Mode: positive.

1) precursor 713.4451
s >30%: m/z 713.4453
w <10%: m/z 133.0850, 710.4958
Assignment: C36H66NaO12+; most likely C36H66O12 as [M+Na]+. No structure assigned. This ion alone may not settle the call. Confidence 0.91. Retention time: 6.8 min.

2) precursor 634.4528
s >30%: m/z 89.0600 [C4H9O2+], 133.0850, 165.0901 [C10H13O2+], 177.1109 [C8H17O4+], 247.2055 [C17H27O+], 291.2314 [C19H31O2+], 617.4238 [C33H61O10+], 634.4534 [C33H64NO10+ (precursor)]
m 10-30%: m/z 121.0645 [C8H9O+], 147.0801 [C10H11O+], 209.1180, 248.2097, 292.2352, 335.2589 [C24H33N+•], 491.2848 [C24H43O10+], 618.4257
w <10%: m/z 71.0858 [C5H11+], 87.0442 [C4H7O2+], 131.0686, 134.0879, 135.0799 [C9H11O+], 149.0974, 163.1113 [C11H15O+], 175.0946, 178.1169, 191.1062 [C12H15O2+], 193.1204, 211.1312, 221.1371 [C10H21O5+], 253.1419, 255.1569, 265.1657, 273.2230, 317.2479, 492.2870, 631.3635
Assignment: Formula C33H60O10, ion [M+NH4]+. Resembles Nonoxynol-9 (C(CCC)CCCCCc1ccc(OCCOCCOCCOCCOCCOCCOCCOCCOCCO)cc1) but not peak for peak; possibly an isomer. Retention time: 6.9 min.

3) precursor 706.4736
s >30%: m/z 87.0441 [C4H7O2+], 233.1894 [C16H25O+], 277.2155 [C18H29O2+], 706.4731 [C36H68NO12+ (precursor)]
m 10-30%: m/z 121.0641 [C8H9O+], 131.0694 [C6H11O3+], 133.0855, 147.0800 [C10H11O+], 165.0909 [C10H13O2+], 219.1218 [C10H19O5+], 278.2190
w <10%: m/z 88.0470, 89.0599 [C4H9O2+], 149.0947 [C10H13O+], 163.1120, 166.0929, 167.1063, 175.0967 [C8H15O4+], 177.1125 [C8H17O4+], 191.1059 [C12H15O2+], 209.1166 [C12H17O3+], 211.1309, 220.1228, 234.1942, 235.1313, 259.2066, 263.1484, 275.2346, 279.2236, 303.2316, 307.1736, 321.2417 [C20H33O3+], 322.2462, 345.2378, 577.3214, 689.4489
Assignment: C36H68NO12+; most likely C36H64O12 as [M+NH4]+. No structure assigned. Confidence 0.98. Retention time: 7.1 min.
Chance of each structure for C36H64O12 [M+NH4]+: CCCCCCCCc1ccc(OCCOCCOCCOCCOCCOCCOCCOCCOCCOCCOC(C)=O)cc1: 0.20 | CC(=O)OCCOCCOCCOCCOCCOCCOCCOCCOCCOCCOc1ccc(C(C)(C)CC(C)(C)C)cc1 (in silico): 0.13 | other: 0.67

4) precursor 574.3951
s >30%: m/z 87.0441 [C4H7O2+], 233.1897 [C16H25O+], 277.2163 [C18H29O2+], 574.3949 [C30H56NO9+ (precursor)]
m 10-30%: m/z 121.0638 [C8H9O+], 147.0799 [C10H11O+], 165.0900 [C10H13O2+], 234.1931, 278.2178
w <10%: m/z 88.0473, 89.0589 [C4H9O2+], 131.0697 [C6H11O3+], 133.0856, 135.0798, 149.0949, 163.1105, 166.0939, 167.1061, 175.0984, 177.1143, 191.1056, 209.1171 [C12H17O3+], 219.1220 [C10H19O5+], 259.2044, 321.2411 [C20H33O3+], 445.2408 [C22H37O9+], 557.3685, 572.3358
Assignment: C30H56NO9+; most likely C30H52O9 as [M+NH4]+. No structure assigned. Confidence 0.99. Retention time: 7.2 min.
Chance of each structure for C30H52O9 [M+NH4]+: CC(=O)OCCOCCOCCOCCOCCOCCOCCOc1ccc(C(C)(C)CC(C)(C)C)cc1 (in silico): 0.18 | CCCCCCCCc1ccc(OCCOCCOCCOCCOCCOCCOCCOC(C)=O)cc1: 0.17 | CCCCCCCCc1ccc(OCCOCCOCCOCCOCCOCCOCCOCC=O)cc1: 0.04 | other: 0.61

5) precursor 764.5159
s >30%: m/z 101.0597 [C5H9O2+], 277.2161 [C18H29O2+], 764.5151 [C39H74NO13+ (precursor)]
m 10-30%: m/z 121.0643 [C8H9O+], 233.1381 [C11H21O5+], 233.1891 [C16H25O+]
w <10%: m/z 87.0427, 89.0601 [C4H9O2+], 102.0624, 131.0683, 133.0853, 145.0841, 147.0779, 149.0963, 165.0905 [C10H13O2+], 177.1130, 189.1126, 191.1046, 209.1158 [C12H17O3+], 211.1302, 234.1931, 253.1448, 259.2043 [C18H27O+], 278.2235, 279.2195, 321.2444
Assignment: C39H74NO13+; most likely C39H70O13 as [M+NH4]+. No structure assigned. Confidence 0.99. Retention time: 7.3 min.
Chance of each structure for C39H70O13 [M+NH4]+: CCCCCCCCc1ccc(OCCOCCOCCOCCOCCOCCOCCOCCOCCOCCOCCOC(=O)CC)cc1 (in silico): 0.08 | CCCCCCCCc1ccc(OCCOCCOCCOCCOCCOCCOCCOCCOCCOCCOCCC(=O)OCC)cc1: 0.08 | CCC(=O)OCCOCCOCCOCCOCCOCCOCCOCCOCCOCCOCCOc1ccc(C(C)(C)CC(C)(C)C)cc1 (in silico): 0.05 | other: 0.79

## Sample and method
Species: Homo sapiens
Mass spectrometer: maXis
Preparation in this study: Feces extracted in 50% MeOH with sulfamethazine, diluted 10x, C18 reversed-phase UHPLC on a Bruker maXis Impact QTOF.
Material: feces
Treatment: with buffer
Extract: 50% methanol
Method: C18 RP-UHPLC, Bruker maXis Impact
Clinical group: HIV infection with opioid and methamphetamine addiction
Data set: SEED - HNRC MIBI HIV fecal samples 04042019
Keywords: CMI, SEED, HIV, fecal, Human
